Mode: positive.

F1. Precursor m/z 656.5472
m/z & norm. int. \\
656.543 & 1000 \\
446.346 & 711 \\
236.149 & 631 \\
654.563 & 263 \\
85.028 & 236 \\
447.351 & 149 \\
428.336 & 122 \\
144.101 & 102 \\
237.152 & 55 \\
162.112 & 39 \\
Fragments are those of a DGTS or DGTA betaine lipid. Mass fits DGTS 28:0, C38H73NO7, as [M+H]+. It comes off at 1299 s.
Peak assignments: 85.028: C4H5O2+; 144.101: C7H14NO2+; 162.112: C7H16NO3+; 236.149: C10H22NO5+; 428.336: C24H46NO5+; 446.346: C24H48NO6+; 656.543: C38H74NO7+ (precursor)

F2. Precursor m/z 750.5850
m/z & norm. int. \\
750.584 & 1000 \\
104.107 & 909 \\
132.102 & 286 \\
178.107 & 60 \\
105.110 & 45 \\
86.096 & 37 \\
Composition C44H80NO8+; not identified further. Class: Glycerolipids. It comes off at 1299 s.
Peak assignments: 86.096: C5H12N+; 104.107: C5H14NO+; 132.102: C6H14NO2+; 178.107: C7H16NO4+; 750.584: C44H80NO8+ (precursor)

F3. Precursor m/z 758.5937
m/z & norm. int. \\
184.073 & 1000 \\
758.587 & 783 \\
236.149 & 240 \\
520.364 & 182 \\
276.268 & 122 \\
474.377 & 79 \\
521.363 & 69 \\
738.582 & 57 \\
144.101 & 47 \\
DGTS 36:5, C46H79NO7, [M+H]+; DGTS or DGTA betaine lipid by its class-specific fragments. It comes off at 1304 s.
Peak assignments: 144.101: C7H14NO2+; 236.149: C10H22NO5+; 276.268: C19H34N+; 474.377: C26H52NO6+; 520.364: C30H50NO6+; 758.587: C46H80NO7+ (precursor)

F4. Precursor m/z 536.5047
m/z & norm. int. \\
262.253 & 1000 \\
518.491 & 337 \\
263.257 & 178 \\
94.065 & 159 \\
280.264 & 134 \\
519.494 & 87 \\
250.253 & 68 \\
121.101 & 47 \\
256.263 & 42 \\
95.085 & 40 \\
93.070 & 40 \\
Likely formula C34H65NO3 ([M+H]+, ion C34H66NO3+). It comes off at 1305 s.
Peak assignments: 93.070: C7H9+; 94.065: C6H8N+; 95.085: C7H11+; 121.101: C9H13+; 250.253: C17H32N+; 256.263: C16H34NO+; 262.253: C18H32N+; 280.264: C18H34NO+; 518.491: C34H64NO2+ (loss of H2O)

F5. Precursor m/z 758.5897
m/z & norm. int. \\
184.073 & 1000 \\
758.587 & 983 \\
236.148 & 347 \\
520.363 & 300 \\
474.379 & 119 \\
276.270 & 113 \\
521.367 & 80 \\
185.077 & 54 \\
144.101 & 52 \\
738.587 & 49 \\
Fragments are those of a DGTS or DGTA betaine lipid. Mass fits DGTS 36:5, C46H79NO7, as [M+H]+. It comes off at 1305 s.
Peak assignments: 144.101: C7H14NO2+; 236.148: C10H22NO5+; 474.379: C26H52NO6+; 520.363: C30H50NO6+; 758.587: C46H80NO7+ (precursor)

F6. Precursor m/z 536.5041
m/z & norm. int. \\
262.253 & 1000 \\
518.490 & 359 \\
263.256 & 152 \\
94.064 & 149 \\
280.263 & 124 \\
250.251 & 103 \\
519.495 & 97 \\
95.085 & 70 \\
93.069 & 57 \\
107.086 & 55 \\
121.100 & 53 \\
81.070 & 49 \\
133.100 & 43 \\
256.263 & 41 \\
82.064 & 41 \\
Likely formula C34H65NO3 ([M+H]+, ion C34H66NO3+). It comes off at 1306 s.
Peak assignments: 81.070: C6H9+; 82.064: C5H8N+; 93.069: C7H9+; 94.064: C6H8N+; 95.085: C7H11+; 107.086: C8H11+; 121.100: C9H13+; 133.100: C10H13+; 256.263: C16H34NO+; 262.253: C18H32N+; 280.263: C18H34NO+; 518.490: C34H64NO2+ (loss of H2O)

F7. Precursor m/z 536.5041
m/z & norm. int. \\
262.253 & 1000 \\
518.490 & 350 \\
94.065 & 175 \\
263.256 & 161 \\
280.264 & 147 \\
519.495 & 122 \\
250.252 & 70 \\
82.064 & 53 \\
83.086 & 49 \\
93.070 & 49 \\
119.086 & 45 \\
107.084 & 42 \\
Likely formula C34H65NO3 ([M+H]+, ion C34H66NO3+). Class: Sphingolipids. It comes off at 1307 s.
Peak assignments: 82.064: C5H8N+; 83.086: C6H11+; 93.070: C7H9+; 94.065: C6H8N+; 107.084: C8H11+; 119.086: C9H11+; 250.252: C17H32N+; 262.253: C18H32N+; 280.264: C18H34NO+; 518.490: C34H64NO2+ (loss of H2O)

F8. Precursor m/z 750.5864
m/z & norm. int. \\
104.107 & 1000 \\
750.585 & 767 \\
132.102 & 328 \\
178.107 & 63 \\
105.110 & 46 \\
Composition C44H80NO8+; not identified further. Class: Glycerolipids. It comes off at 1310 s.
Peak assignments: 104.107: C5H14NO+; 132.102: C6H14NO2+; 178.107: C7H16NO4+; 750.585: C44H80NO8+ (precursor)

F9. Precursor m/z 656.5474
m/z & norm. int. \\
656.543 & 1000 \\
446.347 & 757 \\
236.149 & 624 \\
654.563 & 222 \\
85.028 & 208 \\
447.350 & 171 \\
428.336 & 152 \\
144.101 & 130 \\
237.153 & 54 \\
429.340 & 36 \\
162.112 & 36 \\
DGTS 28:0, C38H73NO7, [M+H]+; DGTS or DGTA betaine lipid by its class-specific fragments. Sum composition; the individual chains are not resolved. It comes off at 1312 s.
Peak assignments: 85.028: C4H5O2+; 144.101: C7H14NO2+; 162.112: C7H16NO3+; 236.149: C10H22NO5+; 428.336: C24H46NO5+; 446.347: C24H48NO6+; 656.543: C38H74NO7+ (precursor)

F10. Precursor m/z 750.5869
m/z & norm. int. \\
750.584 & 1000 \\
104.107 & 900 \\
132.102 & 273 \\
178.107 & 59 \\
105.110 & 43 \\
Composition C44H80NO8+; not identified further. Class: Glycerolipids. It comes off at 1313 s.
Peak assignments: 104.107: C5H14NO+; 132.102: C6H14NO2+; 178.107: C7H16NO4+; 750.584: C44H80NO8+ (precursor)

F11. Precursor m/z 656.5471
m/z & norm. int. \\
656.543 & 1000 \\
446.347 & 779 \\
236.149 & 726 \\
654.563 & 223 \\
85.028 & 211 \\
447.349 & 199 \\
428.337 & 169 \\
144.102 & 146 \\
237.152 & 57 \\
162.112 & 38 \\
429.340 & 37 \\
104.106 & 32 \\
DGTS 28:0, C38H73NO7, [M+H]+; DGTS or DGTA betaine lipid by its class-specific fragments. Only the total of carbons and double bonds is known. It comes off at 1314 s.
Peak assignments: 85.028: C4H5O2+; 144.102: C7H14NO2+; 162.112: C7H16NO3+; 236.149: C10H22NO5+; 428.337: C24H46NO5+; 446.347: C24H48NO6+; 656.543: C38H74NO7+ (precursor)

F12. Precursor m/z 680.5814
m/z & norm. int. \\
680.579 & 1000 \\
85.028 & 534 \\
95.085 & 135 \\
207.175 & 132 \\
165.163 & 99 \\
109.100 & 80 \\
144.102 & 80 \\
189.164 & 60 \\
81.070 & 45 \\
Precursor ion composition C41H78NO6+; no structure assigned. It comes off at 1321 s.
Peak assignments: 81.070: C6H9+; 85.028: C4H5O2+; 95.085: C7H11+; 109.100: C8H13+; 165.163: C12H21+; 189.164: C14H21+; 207.175: C14H23O+; 680.579: C41H78NO6+ (precursor)

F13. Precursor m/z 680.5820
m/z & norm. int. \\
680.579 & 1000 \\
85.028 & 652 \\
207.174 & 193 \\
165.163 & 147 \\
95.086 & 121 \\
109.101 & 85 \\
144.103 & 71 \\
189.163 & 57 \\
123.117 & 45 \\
Level 4: C41H78NO6+. It comes off at 1322 s.
Peak assignments: 85.028: C4H5O2+; 95.086: C7H11+; 109.101: C8H13+; 123.117: C9H15+; 165.163: C12H21+; 189.163: C14H21+; 207.174: C14H23O+; 680.579: C41H78NO6+ (precursor)

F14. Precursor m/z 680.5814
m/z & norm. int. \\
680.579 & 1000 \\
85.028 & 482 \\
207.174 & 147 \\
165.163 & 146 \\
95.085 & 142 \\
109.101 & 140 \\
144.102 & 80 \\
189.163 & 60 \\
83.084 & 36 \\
Formula only (level 4): ion C41H78NO6+; adduct uncertain. It comes off at 1324 s.
Peak assignments: 83.084: C6H11+; 85.028: C4H5O2+; 95.085: C7H11+; 109.101: C8H13+; 165.163: C12H21+; 189.163: C14H21+; 207.174: C14H23O+; 680.579: C41H78NO6+ (precursor)

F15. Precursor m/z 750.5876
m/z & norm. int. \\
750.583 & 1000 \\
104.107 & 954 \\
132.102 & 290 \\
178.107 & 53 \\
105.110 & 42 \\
Composition C44H80NO8+; not identified further. Class: Glycerolipids. It comes off at 1324 s.
Peak assignments: 104.107: C5H14NO+; 132.102: C6H14NO2+; 178.107: C7H16NO4+; 750.583: C44H80NO8+ (precursor)

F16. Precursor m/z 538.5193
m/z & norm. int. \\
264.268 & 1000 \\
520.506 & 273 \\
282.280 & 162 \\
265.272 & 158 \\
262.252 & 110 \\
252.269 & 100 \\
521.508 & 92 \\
Level 3: Cer 18:1;O2/16:0 | C34H67NO3 | [M+H]+. Double-bond positions are not determined. It comes off at 1327 s.
Peak assignments: 252.269: C17H34N+; 262.252: C18H32N+; 264.268: C18H34N+; 282.280: C18H36NO+; 520.506: C34H66NO2+ (loss of H2O)

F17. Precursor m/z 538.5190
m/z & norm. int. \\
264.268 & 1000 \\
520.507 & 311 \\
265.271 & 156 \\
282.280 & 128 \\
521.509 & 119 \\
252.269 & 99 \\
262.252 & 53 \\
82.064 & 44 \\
Cer 18:1;O2/16:0, C34H67NO3, [M+H]+; ceramide by its class-specific fragments. It comes off at 1329 s.
Peak assignments: 82.064: C5H8N+; 252.269: C17H34N+; 262.252: C18H32N+; 264.268: C18H34N+; 282.280: C18H36NO+; 520.507: C34H66NO2+ (loss of H2O)

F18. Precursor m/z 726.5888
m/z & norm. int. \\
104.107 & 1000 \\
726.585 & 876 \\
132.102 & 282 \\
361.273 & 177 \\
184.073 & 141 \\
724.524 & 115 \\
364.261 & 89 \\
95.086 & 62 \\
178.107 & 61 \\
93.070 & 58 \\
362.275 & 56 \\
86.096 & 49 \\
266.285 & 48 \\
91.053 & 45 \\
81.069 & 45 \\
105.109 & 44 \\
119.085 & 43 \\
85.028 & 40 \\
Likely formula C42H79NO8 ([M+H]+, ion C42H80NO8+). Class: Glycerolipids. It comes off at 1329 s.
Peak assignments: 81.069: C6H9+; 85.028: C4H5O2+; 86.096: C5H12N+; 91.053: C7H7+; 93.070: C7H9+; 95.086: C7H11+; 104.107: C5H14NO+; 119.085: C9H11+; 132.102: C6H14NO2+; 178.107: C7H16NO4+; 266.285: C18H36N+; 361.273: C23H37O3+; 364.261: C25H34NO+; 726.585: C42H80NO8+ (precursor)

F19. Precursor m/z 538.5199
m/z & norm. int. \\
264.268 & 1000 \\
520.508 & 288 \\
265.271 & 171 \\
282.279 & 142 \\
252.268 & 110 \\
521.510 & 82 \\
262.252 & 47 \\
ceramide; Cer 18:1;O2/16:0; C34H67NO3; [M+H]+. It comes off at 1330 s.
Peak assignments: 252.268: C17H34N+; 262.252: C18H32N+; 264.268: C18H34N+; 282.279: C18H36NO+; 520.508: C34H66NO2+ (loss of H2O)

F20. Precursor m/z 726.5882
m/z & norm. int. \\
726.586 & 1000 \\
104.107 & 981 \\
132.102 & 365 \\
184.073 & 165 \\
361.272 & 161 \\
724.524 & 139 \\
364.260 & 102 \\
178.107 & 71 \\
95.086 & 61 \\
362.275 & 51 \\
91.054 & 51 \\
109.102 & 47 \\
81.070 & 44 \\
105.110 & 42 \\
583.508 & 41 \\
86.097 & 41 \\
Likely formula C42H79NO8 ([M+H]+, ion C42H80NO8+). Class: Glycerolipids. It comes off at 1330 s.
Peak assignments: 81.070: C6H9+; 86.097: C5H12N+; 91.054: C7H7+; 95.086: C7H11+; 104.107: C5H14NO+; 109.102: C8H13+; 132.102: C6H14NO2+; 178.107: C7H16NO4+; 361.272: C23H37O3+; 364.260: C22H36O4+•; 583.508: C39H67O3+; 726.586: C42H80NO8+ (precursor)

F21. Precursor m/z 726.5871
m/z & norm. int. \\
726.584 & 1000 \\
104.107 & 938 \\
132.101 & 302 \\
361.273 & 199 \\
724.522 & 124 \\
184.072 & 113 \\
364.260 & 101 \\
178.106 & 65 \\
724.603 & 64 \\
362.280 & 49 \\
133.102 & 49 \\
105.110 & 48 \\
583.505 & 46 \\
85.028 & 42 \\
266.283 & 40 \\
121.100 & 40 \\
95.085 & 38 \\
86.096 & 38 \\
Likely formula C42H79NO8 ([M+H]+, ion C42H80NO8+). Class: Glycerolipids. It comes off at 1332 s.
Peak assignments: 85.028: C4H5O2+; 86.096: C5H12N+; 95.085: C7H11+; 104.107: C5H14NO+; 121.100: C9H13+; 132.101: C6H14NO2+; 178.106: C7H16NO4+; 266.283: C18H36N+; 361.273: C23H37O3+; 364.260: C22H36O4+•; 583.505: C39H67O3+; 726.584: C42H80NO8+ (precursor)

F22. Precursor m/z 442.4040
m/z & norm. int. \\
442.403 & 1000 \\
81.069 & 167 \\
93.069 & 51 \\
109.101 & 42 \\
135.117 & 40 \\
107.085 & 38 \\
Tentative composition C30H52NO+. It comes off at 1334 s.
Peak assignments: 81.069: C6H9+; 93.069: C7H9+; 107.085: C8H11+; 109.101: C8H13+; 135.117: C10H15+; 442.403: C30H52NO+ (precursor)

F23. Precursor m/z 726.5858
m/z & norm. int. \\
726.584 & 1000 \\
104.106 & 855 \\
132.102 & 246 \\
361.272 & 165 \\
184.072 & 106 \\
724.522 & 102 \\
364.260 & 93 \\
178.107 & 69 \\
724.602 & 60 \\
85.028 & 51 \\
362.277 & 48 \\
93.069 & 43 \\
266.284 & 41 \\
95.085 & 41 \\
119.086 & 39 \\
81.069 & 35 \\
Likely formula C42H79NO8 ([M+H]+, ion C42H80NO8+). Class: Glycerolipids. It comes off at 1335 s.
Peak assignments: 85.028: C4H5O2+; 93.069: C7H9+; 95.085: C7H11+; 104.106: C5H14NO+; 119.086: C9H11+; 132.102: C6H14NO2+; 178.107: C7H16NO4+; 266.284: C18H36N+; 361.272: C23H37O3+; 364.260: C22H36O4+•; 726.584: C42H80NO8+ (precursor)

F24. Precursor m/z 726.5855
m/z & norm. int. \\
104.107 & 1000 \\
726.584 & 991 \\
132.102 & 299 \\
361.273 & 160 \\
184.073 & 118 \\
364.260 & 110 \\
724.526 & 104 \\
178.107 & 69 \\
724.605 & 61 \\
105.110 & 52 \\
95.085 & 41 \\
Likely formula C42H79NO8 ([M+H]+, ion C42H80NO8+). Class: Glycerolipids. It comes off at 1336 s.
Peak assignments: 95.085: C7H11+; 104.107: C5H14NO+; 132.102: C6H14NO2+; 178.107: C7H16NO4+; 361.273: C23H37O3+; 364.260: C22H36O4+•; 726.584: C42H80NO8+ (precursor)

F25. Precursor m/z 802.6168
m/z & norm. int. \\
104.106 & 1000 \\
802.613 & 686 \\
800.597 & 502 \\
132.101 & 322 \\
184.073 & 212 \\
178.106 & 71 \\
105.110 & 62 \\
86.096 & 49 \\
Likely formula C48H83NO8 ([M+H]+, ion C48H84NO8+). Class: Glycerolipids. It comes off at 1337 s.
Peak assignments: 86.096: C5H12N+; 104.106: C5H14NO+; 132.101: C6H14NO2+; 802.613: C48H84NO8+ (precursor)

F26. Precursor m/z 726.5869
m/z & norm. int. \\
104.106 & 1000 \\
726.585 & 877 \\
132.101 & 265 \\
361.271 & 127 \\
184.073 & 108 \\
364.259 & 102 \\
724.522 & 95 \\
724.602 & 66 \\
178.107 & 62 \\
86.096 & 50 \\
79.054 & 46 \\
Likely formula C42H79NO8 ([M+H]+, ion C42H80NO8+). Class: Glycerolipids. It comes off at 1337 s.
Peak assignments: 79.054: C6H7+; 86.096: C5H12N+; 104.106: C5H14NO+; 132.101: C6H14NO2+; 178.107: C7H16NO4+; 364.259: C22H36O4+•; 726.585: C42H80NO8+ (precursor)

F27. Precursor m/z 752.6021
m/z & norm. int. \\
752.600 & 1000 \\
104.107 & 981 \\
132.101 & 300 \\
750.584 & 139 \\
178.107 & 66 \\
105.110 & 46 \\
Tentative composition C44H82NO8+. It comes off at 1338 s.
Peak assignments: 104.107: C5H14NO+; 132.101: C6H14NO2+; 178.107: C7H16NO4+; 752.600: C44H82NO8+ (precursor)

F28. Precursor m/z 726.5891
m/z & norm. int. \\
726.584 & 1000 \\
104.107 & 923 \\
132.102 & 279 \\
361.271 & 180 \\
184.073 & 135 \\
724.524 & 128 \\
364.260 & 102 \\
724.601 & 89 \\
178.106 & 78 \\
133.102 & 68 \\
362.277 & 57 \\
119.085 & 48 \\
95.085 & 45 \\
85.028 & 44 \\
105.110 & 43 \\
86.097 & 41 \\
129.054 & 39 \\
Likely formula C42H79NO8 ([M+H]+, ion C42H80NO8+). Class: Glycerolipids. It comes off at 1339 s.
Peak assignments: 85.028: C4H5O2+; 86.097: C5H12N+; 95.085: C7H11+; 104.107: C5H14NO+; 119.085: C9H11+; 129.054: C6H9O3+; 132.102: C6H14NO2+; 133.102: C10H13+; 361.271: C23H37O3+; 364.260: C22H36O4+•; 726.584: C42H80NO8+ (precursor)

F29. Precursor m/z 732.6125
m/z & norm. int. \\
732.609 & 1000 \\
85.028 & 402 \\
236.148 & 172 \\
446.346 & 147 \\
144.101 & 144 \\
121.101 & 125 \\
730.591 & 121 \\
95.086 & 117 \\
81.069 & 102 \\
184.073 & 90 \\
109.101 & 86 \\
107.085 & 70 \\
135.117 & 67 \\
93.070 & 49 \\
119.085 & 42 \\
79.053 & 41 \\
Formula only (level 4): ion C45H82NO6+; adduct uncertain. It comes off at 1339 s.
Peak assignments: 79.053: C6H7+; 81.069: C6H9+; 85.028: C4H5O2+; 93.070: C7H9+; 95.086: C7H11+; 107.085: C8H11+; 109.101: C8H13+; 119.085: C9H11+; 121.101: C9H13+; 135.117: C10H15+; 236.148: C10H22NO5+; 446.346: C24H48NO6+; 732.609: C45H82NO6+ (precursor)

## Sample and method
Source: Orbicella faveolata
MS platform: impact II
Study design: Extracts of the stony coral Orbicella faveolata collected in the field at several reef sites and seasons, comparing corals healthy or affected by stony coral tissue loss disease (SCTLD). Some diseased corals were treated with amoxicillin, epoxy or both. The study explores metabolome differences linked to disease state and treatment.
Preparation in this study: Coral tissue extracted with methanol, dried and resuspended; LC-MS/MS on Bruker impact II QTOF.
This injection: time: Winter; setting: ECA; material: coral tissue extract; health: healthy (SCTLD absent); treatment: amoxicillin and epoxy
Data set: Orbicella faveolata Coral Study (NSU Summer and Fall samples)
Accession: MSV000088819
